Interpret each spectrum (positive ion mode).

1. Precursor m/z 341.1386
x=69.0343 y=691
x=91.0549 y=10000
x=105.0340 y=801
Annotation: Ion formula C20H21O5+; adduct and structure open. Retention time: 0.5 min. CE 30.
Fragment ions: 69.0343 = C4H5O+ | 91.0549 = C7H7+ | 105.0340 = C7H5O+

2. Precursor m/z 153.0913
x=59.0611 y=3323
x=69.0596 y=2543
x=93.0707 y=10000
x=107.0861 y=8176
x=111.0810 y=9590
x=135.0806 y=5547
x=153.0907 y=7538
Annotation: Ion formula C9H13O2+; adduct and structure open. Retention time: 1.0 min. CE 30.
Fragment ions: 93.0707 = C7H9+ (loss of C2H4O2) | 107.0861 = C8H11+ (loss of CH2O2) | 111.0810 = C7H11O+ (loss of C2H2O) | 135.0806 = C9H11O+ (loss of H2O) | 153.0907 = C9H13O2+ (precursor)

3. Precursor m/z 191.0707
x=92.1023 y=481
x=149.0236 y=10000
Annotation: Ion formula C11H11O3+; adduct and structure open. Retention time: 0.6 min. CE 30.
Structure candidates for C11H12O4 [M+H-H2O]+, most likely first: 2-propoxycarbonylbenzoic acid, CCCOC(=O)c1ccccc1C(=O)O 0.19 | not listed 0.81
Fragment ions: 149.0236 = C8H5O3+ (loss of C3H6)

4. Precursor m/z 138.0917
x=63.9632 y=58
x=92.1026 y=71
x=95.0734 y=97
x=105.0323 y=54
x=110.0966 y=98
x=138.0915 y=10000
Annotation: Ion formula C8H12NO+; adduct and structure open. Retention time: 0.9 min. CE 30.
Structure candidates for C8H11NO [M+H]+, most likely first: 5-ethenyl-3,3-dimethyl-1H-pyrrol-2-one, C=CC1=CC(C)(C)C(=O)N1 0.26 | 1-methyl-6-methylidene-3-azabicyclo[3.2.0]heptan-2-one, C=C1CC2(C)C(=O)NCC12 0.03 | 4-ethenyl-5-[(Z)-prop-1-enyl]-4,5-dihydro-1,3-oxazole, C=CC1N=COC1C=CC 0.03 | 1,2,5-trimethylpyrrole-3-carbaldehyde, Cc1cc(C=O)c(C)n1C 0.03 | not listed 0.65
Fragment ions: 110.0966 = C7H12N+ (loss of CO) | 138.0915 = C8H12NO+ (precursor)

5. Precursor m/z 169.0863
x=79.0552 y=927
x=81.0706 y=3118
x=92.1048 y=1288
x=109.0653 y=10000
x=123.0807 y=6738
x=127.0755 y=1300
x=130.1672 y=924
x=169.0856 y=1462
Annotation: Ion C9H13O3+, likely [M+H]+ of C9H12O3; structure open. Retention time: 0.9 min. CE 30.
Structure candidates for C9H12O3 [M+H]+, most likely first: 3-methyl-2-(3-oxobutyl)-2H-furan-5-one, CC(=O)CCC1OC(=O)C=C1C 0.40 | 3,5-dimethyl-5-(2-oxopropyl)furan-2-one, CC(=O)CC1(C)C=C(C)C(=O)O1 0.10 | CC(=O)CCC1=C(C)COC1=O (in silico) 0.05 | not listed 0.45
Fragment ions: 79.0552 = C6H7+ (loss of C3H6O3) | 81.0706 = C6H9+ (loss of C3H4O3) | 109.0653 = C7H9O+ (loss of C2H4O2) | 123.0807 = C8H11O+ (loss of CH2O2) | 127.0755 = C7H11O2+ (loss of C2H2O) | 169.0856 = C9H13O3+ (precursor)

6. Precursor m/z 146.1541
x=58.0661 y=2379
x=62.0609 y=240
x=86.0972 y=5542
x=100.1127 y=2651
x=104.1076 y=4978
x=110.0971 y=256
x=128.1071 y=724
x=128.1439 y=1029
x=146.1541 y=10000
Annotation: Ion C8H20NO+, likely [M+H]+ of C8H19NO; structure open. Class: Organonitrogen compounds. Retention time: 0.2 min. CE 30.
Structure candidates for C8H19NO [M+H]+, most likely first: N-ethyl-N-propylpropan-1-amine oxide, CCC[N+]([O-])(CC)CCC 0.31 | CCCC[N+](C)([O-])CCC (in silico) 0.06 | not listed 0.63
Fragment ions: 58.0661 = C3H8N+ (loss of C5H12O) | 62.0609 = C2H8NO+ (loss of C6H12) | 86.0972 = C5H12N+ (loss of C3H8O) | 100.1127 = C6H14N+ (loss of C2H6O) | 104.1076 = C5H14NO+ (loss of C3H6) | 128.1439 = C8H18N+ (loss of H2O) | 146.1541 = C8H20NO+ (precursor)

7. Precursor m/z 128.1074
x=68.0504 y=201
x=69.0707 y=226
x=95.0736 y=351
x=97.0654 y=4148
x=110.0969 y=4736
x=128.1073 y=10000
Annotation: Ion formula C7H14NO+; adduct and structure open. Retention time: 0.9 min. CE 30.
Fragment ions: 68.0504 = C4H6N+ (loss of C3H8O) | 69.0707 = C5H9+ (loss of C2H5NO) | 97.0654 = C6H9O+ (loss of CH5N) | 110.0969 = C7H12N+ (loss of H2O) | 128.1073 = C7H14NO+ (precursor)

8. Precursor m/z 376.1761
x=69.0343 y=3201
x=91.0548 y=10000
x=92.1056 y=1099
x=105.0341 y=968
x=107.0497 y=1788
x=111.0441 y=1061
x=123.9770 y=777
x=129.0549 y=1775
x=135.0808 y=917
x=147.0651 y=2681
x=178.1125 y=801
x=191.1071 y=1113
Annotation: Ion C20H26NO6+, likely [M+NH4]+ of C20H22O6; structure open. Retention time: 0.7 min. CE 30.
Structure candidates for C20H22O6 [M+NH4]+, most likely first: OCC(O)C1OC(c2ccccc2)OC2COC(c3ccccc3)OC21 0.15 | OCC1OC(c2ccccc2)OC2C(CO)OC(c3ccccc3)OC12 0.09 | OCC1OC(c2ccccc2)OCC(O)C2OC(c3ccccc3)OC12 0.06 | OC1COC(c2ccccc2)OCC2OC(c3ccccc3)OC2C1O 0.05 | OC1COC(c2ccccc2)OC(C2COC(c3ccccc3)O2)C1O 0.05 | not listed 0.60
Fragment ions: 69.0343 = C4H5O+ | 91.0548 = C7H7+ | 105.0341 = C7H5O+ | 107.0497 = C7H7O+ | 111.0441 = C6H7O2+ | 129.0549 = C6H9O3+ | 135.0808 = C9H11O+ | 147.0651 = C6H11O4+ | 191.1071 = C12H15O2+

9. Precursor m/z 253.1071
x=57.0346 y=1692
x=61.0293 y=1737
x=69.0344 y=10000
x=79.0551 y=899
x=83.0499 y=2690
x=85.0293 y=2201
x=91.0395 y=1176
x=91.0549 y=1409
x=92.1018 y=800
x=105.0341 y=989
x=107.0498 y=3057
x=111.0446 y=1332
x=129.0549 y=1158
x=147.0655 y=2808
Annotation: Ion C13H17O5+, likely [M+H]+ of C13H16O5; structure open. Retention time: 0.5 min. CE 30.
Structure candidates for C13H16O5 [M+H]+, most likely first: OC1COC2COC(c3ccccc3)OC2C1O 0.34 | OCC(O)C1OC(c2ccccc2)OC2COC21 0.05 | not listed 0.61
Fragment ions: 57.0346 = C3H5O+ | 61.0293 = C2H5O2+ | 69.0344 = C4H5O+ | 79.0551 = C6H7+ | 83.0499 = C5H7O+ | 85.0293 = C4H5O2+ | 91.0395 = C3H7O3+ | 91.0549 = C7H7+ | 105.0341 = C7H5O+ | 107.0498 = C7H7O+ | 111.0446 = C6H7O2+ | 129.0549 = C6H9O3+ | 147.0655 = C6H11O4+

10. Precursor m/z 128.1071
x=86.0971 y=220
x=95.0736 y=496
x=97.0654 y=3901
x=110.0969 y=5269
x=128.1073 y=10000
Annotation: Ion C7H14NO+, likely [M+H]+ of C7H13NO; structure open. Retention time: 0.4 min. CE 30.
Structure candidates for C7H13NO [M+H]+, most likely first: 5-methyliminohexan-2-one, CN=C(C)CCC(C)=O 0.21 | not listed 0.79
Fragment ions: 86.0971 = C5H12N+ (loss of C2H2O) | 97.0654 = C6H9O+ (loss of CH5N) | 110.0969 = C7H12N+ (loss of H2O) | 128.1073 = C7H14NO+ (precursor)

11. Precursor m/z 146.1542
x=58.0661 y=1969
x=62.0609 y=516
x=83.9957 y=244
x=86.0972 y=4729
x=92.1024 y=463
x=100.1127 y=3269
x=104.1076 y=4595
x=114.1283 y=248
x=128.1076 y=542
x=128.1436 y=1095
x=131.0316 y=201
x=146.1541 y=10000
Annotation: Ion C8H20NO+, likely [M+H]+ of C8H19NO; structure open. Class: Organonitrogen compounds. Retention time: 0.8 min. CE 30.
Structure candidates for C8H19NO [M+H]+, most likely first: N-ethyl-N-propylpropan-1-amine oxide, CCC[N+]([O-])(CC)CCC 0.31 | CCCC[N+](C)([O-])CCC (in silico) 0.06 | not listed 0.63
Fragment ions: 58.0661 = C3H8N+ (loss of C5H12O) | 62.0609 = C2H8NO+ (loss of C6H12) | 86.0972 = C5H12N+ (loss of C3H8O) | 100.1127 = C6H14N+ (loss of C2H6O) | 104.1076 = C5H14NO+ (loss of C3H6) | 114.1283 = C7H16N+ (loss of CH4O) | 128.1436 = C8H18N+ (loss of H2O) | 146.1541 = C8H20NO+ (precursor)

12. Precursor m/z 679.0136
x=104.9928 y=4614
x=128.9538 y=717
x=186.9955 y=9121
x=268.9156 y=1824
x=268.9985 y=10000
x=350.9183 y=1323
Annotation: No annotation. Retention time: 0.3 min. CE 30.

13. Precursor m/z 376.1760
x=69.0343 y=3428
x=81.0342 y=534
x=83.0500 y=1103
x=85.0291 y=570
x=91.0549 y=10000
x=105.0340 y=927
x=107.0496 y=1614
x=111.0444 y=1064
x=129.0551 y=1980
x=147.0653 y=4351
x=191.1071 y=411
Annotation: Ion C20H26NO6+, likely [M+NH4]+ of C20H22O6; structure open. Retention time: 0.6 min. CE 30.
Structure candidates for C20H22O6 [M+NH4]+, most likely first: OCC(O)C1OC(c2ccccc2)OC2COC(c3ccccc3)OC21 0.15 | OCC1OC(c2ccccc2)OC2C(CO)OC(c3ccccc3)OC12 0.09 | OCC1OC(c2ccccc2)OCC(O)C2OC(c3ccccc3)OC12 0.06 | OC1COC(c2ccccc2)OCC2OC(c3ccccc3)OC2C1O 0.05 | OC1COC(c2ccccc2)OC(C2COC(c3ccccc3)O2)C1O 0.05 | not listed 0.60
Fragment ions: 69.0343 = C4H5O+ | 81.0342 = C5H5O+ | 83.0500 = C5H7O+ | 85.0291 = C4H5O2+ | 91.0549 = C7H7+ | 105.0340 = C7H5O+ | 107.0496 = C7H7O+ | 111.0444 = C6H7O2+ | 129.0551 = C6H9O3+ | 147.0653 = C6H11O4+ | 191.1071 = C12H15O2+

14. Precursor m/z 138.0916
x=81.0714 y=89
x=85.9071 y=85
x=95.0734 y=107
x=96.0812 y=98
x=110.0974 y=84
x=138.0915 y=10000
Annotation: Ion formula C8H12NO+; adduct and structure open. Retention time: 0.7 min. CE 30.
Structure candidates for C8H11NO [M+H]+, most likely first: 1-(3,3-dimethylpyrrol-2-yl)ethanone, CC(=O)C1=NC=CC1(C)C 0.14 | 1-methyl-3,3a,4,5-tetrahydrocyclopenta[b]pyrrol-2-one, CN1C(=O)CC2CCC=C21 0.09 | not listed 0.77
Fragment ions: 96.0812 = C6H10N+ (loss of C2H2O) | 110.0974 = C7H12N+ (loss of CO) | 138.0915 = C8H12NO+ (precursor)

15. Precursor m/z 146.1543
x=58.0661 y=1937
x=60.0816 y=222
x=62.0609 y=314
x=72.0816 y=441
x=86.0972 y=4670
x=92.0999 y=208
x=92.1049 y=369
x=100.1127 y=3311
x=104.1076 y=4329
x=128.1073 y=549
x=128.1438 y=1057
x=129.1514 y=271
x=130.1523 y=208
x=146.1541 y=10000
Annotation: Ion C8H20NO+, likely [M+H]+ of C8H19NO; structure open. Class: Organonitrogen compounds. Retention time: 1.0 min. CE 30.
Structure candidates for C8H19NO [M+H]+, most likely first: N-ethyl-N-propylpropan-1-amine oxide, CCC[N+]([O-])(CC)CCC 0.31 | CCCC[N+](C)([O-])CCC (in silico) 0.06 | not listed 0.63
Fragment ions: 58.0661 = C3H8N+ (loss of C5H12O) | 60.0816 = C3H10N+ (loss of C5H10O) | 62.0609 = C2H8NO+ (loss of C6H12) | 72.0816 = C4H10N+ (loss of C4H10O) | 86.0972 = C5H12N+ (loss of C3H8O) | 100.1127 = C6H14N+ (loss of C2H6O) | 104.1076 = C5H14NO+ (loss of C3H6) | 128.1438 = C8H18N+ (loss of H2O) | 146.1541 = C8H20NO+ (precursor)

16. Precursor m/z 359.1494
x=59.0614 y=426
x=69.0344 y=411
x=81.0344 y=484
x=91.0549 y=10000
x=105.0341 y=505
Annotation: Ion C20H23O6+, likely [M+H]+ of C20H22O6; structure open. Retention time: 0.8 min. CE 30.
Structure candidates for C20H22O6 [M+H]+, most likely first: OCC(O)C1OC(c2ccccc2)OC2COC(c3ccccc3)OC21 0.30 | OC1COC(c2ccccc2)OC2COC(c3ccccc3)OC2C1O 0.04 | OCC1OC(c2ccccc2)OC2C(CO)OC(c3ccccc3)OC12 0.03 | OCC1OC(c2ccccc2)OC1C1OC(c2ccccc2)OC1CO 0.03 | OCC1OC(c2ccccc2)OC(C2COC(c3ccccc3)O2)C1O 0.03 | not listed 0.57
Fragment ions: 69.0344 = C4H5O+ | 81.0344 = C5H5O+ | 91.0549 = C7H7+ | 105.0341 = C7H5O+

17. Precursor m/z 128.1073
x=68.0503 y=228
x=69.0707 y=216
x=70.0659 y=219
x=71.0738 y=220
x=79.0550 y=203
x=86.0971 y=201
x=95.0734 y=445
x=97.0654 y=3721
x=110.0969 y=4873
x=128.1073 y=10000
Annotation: Ion C7H14NO+, likely [M+H]+ of C7H13NO; structure open. Retention time: 0.2 min. CE 30.
Structure candidates for C7H13NO [M+H]+, most likely first: 5-methyliminohexan-2-one, CN=C(C)CCC(C)=O 0.21 | not listed 0.79
Fragment ions: 68.0503 = C4H6N+ (loss of C3H8O) | 69.0707 = C5H9+ (loss of C2H5NO) | 70.0659 = C4H8N+ (loss of C3H6O) | 79.0550 = C6H7+ (loss of CH7NO) | 86.0971 = C5H12N+ (loss of C2H2O) | 97.0654 = C6H9O+ (loss of CH5N) | 110.0969 = C7H12N+ (loss of H2O) | 128.1073 = C7H14NO+ (precursor)

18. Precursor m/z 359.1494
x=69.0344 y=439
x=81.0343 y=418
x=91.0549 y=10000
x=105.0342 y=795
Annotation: Ion C20H23O6+, likely [M+H]+ of C20H22O6; structure open. Retention time: 0.6 min. CE 30.
Structure candidates for C20H22O6 [M+H]+, most likely first: OCC(O)C1OC(c2ccccc2)OC2COC(c3ccccc3)OC21 0.30 | OC1COC(c2ccccc2)OC2COC(c3ccccc3)OC2C1O 0.04 | OCC1OC(c2ccccc2)OC2C(CO)OC(c3ccccc3)OC12 0.03 | OCC1OC(c2ccccc2)OC1C1OC(c2ccccc2)OC1CO 0.03 | OCC1OC(c2ccccc2)OC(C2COC(c3ccccc3)O2)C1O 0.03 | not listed 0.57
Fragment ions: 69.0344 = C4H5O+ | 81.0343 = C5H5O+ | 91.0549 = C7H7+ | 105.0342 = C7H5O+

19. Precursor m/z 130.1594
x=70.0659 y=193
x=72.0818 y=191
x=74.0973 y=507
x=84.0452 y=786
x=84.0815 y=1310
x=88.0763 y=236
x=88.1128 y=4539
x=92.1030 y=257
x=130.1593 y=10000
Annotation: Ion formula C8H20N+; adduct and structure open. Retention time: 0.6 min. CE 30.
Fragment ions: 72.0818 = C4H10N+ (loss of C4H10) | 74.0973 = C4H12N+ (loss of C4H8) | 88.1128 = C5H14N+ (loss of C3H6) | 130.1593 = C8H20N+ (precursor)

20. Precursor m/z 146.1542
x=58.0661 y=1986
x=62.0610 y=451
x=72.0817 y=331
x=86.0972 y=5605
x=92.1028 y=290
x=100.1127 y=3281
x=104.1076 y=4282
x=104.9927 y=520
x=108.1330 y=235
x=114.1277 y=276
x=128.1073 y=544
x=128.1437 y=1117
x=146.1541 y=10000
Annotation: Ion C8H20NO+, likely [M+H]+ of C8H19NO; structure open. Class: Organonitrogen compounds. Retention time: 0.7 min. CE 30.
Structure candidates for C8H19NO [M+H]+, most likely first: N-ethyl-N-propylpropan-1-amine oxide, CCC[N+]([O-])(CC)CCC 0.31 | CCCC[N+](C)([O-])CCC (in silico) 0.06 | not listed 0.63
Fragment ions: 58.0661 = C3H8N+ (loss of C5H12O) | 62.0610 = C2H8NO+ (loss of C6H12) | 72.0817 = C4H10N+ (loss of C4H10O) | 86.0972 = C5H12N+ (loss of C3H8O) | 100.1127 = C6H14N+ (loss of C2H6O) | 104.1076 = C5H14NO+ (loss of C3H6) | 114.1277 = C7H16N+ (loss of CH4O) | 128.1437 = C8H18N+ (loss of H2O) | 146.1541 = C8H20NO+ (precursor)

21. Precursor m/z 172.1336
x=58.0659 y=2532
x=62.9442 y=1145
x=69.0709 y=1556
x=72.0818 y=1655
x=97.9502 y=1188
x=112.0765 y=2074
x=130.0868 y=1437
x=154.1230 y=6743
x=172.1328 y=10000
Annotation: Ion C9H18NO2+, likely [M+H]+ of C9H17NO2; structure open. Retention time: 0.9 min. CE 30.
Fragment ions: 58.0659 = C3H8N+ | 69.0709 = C5H9+ | 72.0818 = C4H10N+ | 112.0765 = C6H10NO+ (loss of C3H8O) | 130.0868 = C6H12NO2+ (loss of C3H6) | 154.1230 = C9H16NO+ (loss of H2O) | 172.1328 = C9H18NO2+ (precursor)

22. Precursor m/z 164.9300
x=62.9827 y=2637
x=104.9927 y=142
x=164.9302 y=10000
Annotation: Unknown. Retention time: 0.4 min. CE 30.

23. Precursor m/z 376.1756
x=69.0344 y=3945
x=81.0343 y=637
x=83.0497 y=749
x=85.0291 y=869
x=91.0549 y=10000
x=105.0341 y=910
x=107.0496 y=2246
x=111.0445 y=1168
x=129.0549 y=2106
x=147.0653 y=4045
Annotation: Ion C20H26NO6+, likely [M+NH4]+ of C20H22O6; structure open. Retention time: 0.4 min. CE 30.
Structure candidates for C20H22O6 [M+NH4]+, most likely first: OCC(O)C1OC(c2ccccc2)OC2COC(c3ccccc3)OC21 0.15 | OCC1OC(c2ccccc2)OC2C(CO)OC(c3ccccc3)OC12 0.09 | OCC1OC(c2ccccc2)OCC(O)C2OC(c3ccccc3)OC12 0.06 | OC1COC(c2ccccc2)OCC2OC(c3ccccc3)OC2C1O 0.05 | OC1COC(c2ccccc2)OC(C2COC(c3ccccc3)O2)C1O 0.05 | not listed 0.60
Fragment ions: 69.0344 = C4H5O+ | 81.0343 = C5H5O+ | 83.0497 = C5H7O+ | 85.0291 = C4H5O2+ | 91.0549 = C7H7+ | 105.0341 = C7H5O+ | 107.0496 = C7H7O+ | 111.0445 = C6H7O2+ | 129.0549 = C6H9O3+ | 147.0653 = C6H11O4+

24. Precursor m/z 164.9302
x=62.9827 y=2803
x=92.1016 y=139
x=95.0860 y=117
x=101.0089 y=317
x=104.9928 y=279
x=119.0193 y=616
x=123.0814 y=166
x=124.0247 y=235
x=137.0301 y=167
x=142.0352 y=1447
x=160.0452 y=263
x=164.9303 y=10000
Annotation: Unknown. Retention time: 0.6 min. CE 30.

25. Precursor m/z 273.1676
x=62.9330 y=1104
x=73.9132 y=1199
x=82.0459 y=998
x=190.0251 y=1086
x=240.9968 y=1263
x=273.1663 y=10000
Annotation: No annotation. Retention time: 0.6 min. CE 30.

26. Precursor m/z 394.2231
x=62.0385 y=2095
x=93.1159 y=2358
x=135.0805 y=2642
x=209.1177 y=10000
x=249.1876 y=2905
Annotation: [M+NH4]+ of C21H28O6: Bisphenol A bis(2,3-dihydroxypropyl) ether, CC(C)(c1ccc(OCC(O)CO)cc1)c1ccc(OCC(O)CO)cc1. Retention time: 0.8 min. CE 30.
Structure candidates for C21H28O6 [M+NH4]+, most likely first: Bisphenol A bis(2,3-dihydroxypropyl) ether, CC(C)(c1ccc(OCC(O)CO)cc1)c1ccc(OCC(O)CO)cc1 0.90 | not listed 0.10
Fragment ions: 135.0805 = C9H11O+ | 209.1177 = C12H17O3+ (*C(C)(C)c1ccc(OCC(O)CO)cc1)

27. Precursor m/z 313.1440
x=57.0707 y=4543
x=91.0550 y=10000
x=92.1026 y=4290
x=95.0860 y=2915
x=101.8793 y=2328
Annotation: Ion formula C19H21O4+; adduct and structure open. Retention time: 1.0 min. CE 30.
Structure candidates for C19H20O4 [M+H]+, most likely first: Benzyl butyl phthalate, CCCCOC(=O)c1ccccc1C(=O)OCc1ccccc1 0.30 | not listed 0.70
Fragment ions: 57.0707 = C4H9+ | 91.0550 = C7H7+ | 95.0860 = C7H11+

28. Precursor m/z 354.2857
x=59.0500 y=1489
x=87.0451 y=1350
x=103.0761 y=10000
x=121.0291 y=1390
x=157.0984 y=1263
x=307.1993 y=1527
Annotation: Ion C17H40NO6+, likely [M+NH4]+ of C17H36O6; structure open. Class: Organooxygen compounds. Retention time: 0.6 min. CE 30.
Structure candidates for C17H36O6 [M+NH4]+, most likely first: CCCCOCCOCCOCOCCOCCOCCCC 0.32 | not listed 0.68
Fragment ions: 59.0500 = C3H7O+ | 87.0451 = C4H7O2+ | 103.0761 = C5H11O2+

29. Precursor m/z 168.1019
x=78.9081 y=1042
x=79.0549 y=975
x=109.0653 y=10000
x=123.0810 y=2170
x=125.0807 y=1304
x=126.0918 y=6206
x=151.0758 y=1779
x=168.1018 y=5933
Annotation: Ion C9H14NO2+, likely [M+H]+ of C9H13NO2; structure open. Retention time: 0.4 min. CE 30.
Structure candidates, most likely first: Azaspirodecanedione, O=C1CC2(CCCC2)CC(=O)N1 as [M+H]+ 0.48 | p-Tolyl acetate, CC(=O)Oc1ccc(C)cc1 as [M+NH4]+ 0.12 | o-Tolyl acetate, CC(=O)Oc1ccccc1C as [M+NH4]+ 0.04 | not listed 0.36
Fragment ions: 79.0549 = C6H7+ (loss of C3H7NO2) | 109.0653 = C7H9O+ (loss of C2H5NO) | 123.0810 = C8H11O+ (loss of CH3NO) | 126.0918 = C7H12NO+ (loss of C2H2O) | 151.0758 = C9H11O2+ (loss of NH3) | 168.1018 = C9H14NO2+ (precursor)

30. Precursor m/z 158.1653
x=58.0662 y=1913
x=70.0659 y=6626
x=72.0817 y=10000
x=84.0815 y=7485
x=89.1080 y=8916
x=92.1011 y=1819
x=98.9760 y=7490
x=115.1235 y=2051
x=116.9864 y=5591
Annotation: Ion C8H20N3+, likely [M+H]+ of C8H19N3; structure open. Retention time: 0.5 min. CE 30.
Structure candidates for C8H19N3 [M+H]+, most likely first: N'-[3-(aziridin-1-yl)propyl]propane-1,3-diamine, NCCCNCCCN1CC1 0.20 | NCC=CCNCCCCN (in silico) 0.12 | not listed 0.68
Fragment ions: 58.0662 = C3H8N+ | 70.0659 = C4H8N+ (loss of C4H12N2) | 72.0817 = C4H10N+ (loss of C4H10N2) | 84.0815 = C5H10N+ (loss of C3H10N2) | 89.1080 = C4H13N2+ (loss of C4H7N) | 115.1235 = C6H15N2+ (loss of C2H5N)

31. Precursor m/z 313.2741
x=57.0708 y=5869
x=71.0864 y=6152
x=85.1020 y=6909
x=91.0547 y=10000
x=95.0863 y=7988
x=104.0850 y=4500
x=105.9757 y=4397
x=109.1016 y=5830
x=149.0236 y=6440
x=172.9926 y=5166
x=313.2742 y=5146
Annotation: Tentative composition C19H37O3+. Retention time: 0.8 min. CE 30.
Fragment ions: 57.0708 = C4H9+ | 71.0864 = C5H11+ | 85.1020 = C6H13+ | 91.0547 = C7H7+ | 95.0863 = C7H11+ | 109.1016 = C8H13+ | 313.2742 = C19H37O3+ (precursor)

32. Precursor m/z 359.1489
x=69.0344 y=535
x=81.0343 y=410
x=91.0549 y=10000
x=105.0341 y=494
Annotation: Ion C20H23O6+, likely [M+H]+ of C20H22O6; structure open. Retention time: 0.5 min. CE 30.
Structure candidates for C20H22O6 [M+H]+, most likely first: OCC(O)C1OC(c2ccccc2)OC2COC(c3ccccc3)OC21 0.30 | OC1COC(c2ccccc2)OC2COC(c3ccccc3)OC2C1O 0.04 | OCC1OC(c2ccccc2)OC2C(CO)OC(c3ccccc3)OC12 0.03 | OCC1OC(c2ccccc2)OC1C1OC(c2ccccc2)OC1CO 0.03 | OCC1OC(c2ccccc2)OC(C2COC(c3ccccc3)O2)C1O 0.03 | not listed 0.57
Fragment ions: 69.0344 = C4H5O+ | 81.0343 = C5H5O+ | 91.0549 = C7H7+ | 105.0341 = C7H5O+

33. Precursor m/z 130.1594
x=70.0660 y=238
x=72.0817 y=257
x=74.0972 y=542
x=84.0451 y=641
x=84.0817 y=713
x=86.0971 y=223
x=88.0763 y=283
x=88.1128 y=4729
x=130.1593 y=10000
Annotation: Ion formula C8H20N+; adduct and structure open. Class: Organonitrogen compounds. Retention time: 0.8 min. CE 30.
Fragment ions: 72.0817 = C4H10N+ (loss of C4H10) | 74.0972 = C4H12N+ (loss of C4H8) | 86.0971 = C5H12N+ (loss of C3H8) | 88.1128 = C5H14N+ (loss of C3H6) | 130.1593 = C8H20N+ (precursor)

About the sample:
Organism: Homo sapiens
Mass spectrometer: Thermo Q Exactive Orbitrap
Method: positive ion mode, C18 reversed phase
Material: melanoma cells
Strain: A375
Extract: methanol
This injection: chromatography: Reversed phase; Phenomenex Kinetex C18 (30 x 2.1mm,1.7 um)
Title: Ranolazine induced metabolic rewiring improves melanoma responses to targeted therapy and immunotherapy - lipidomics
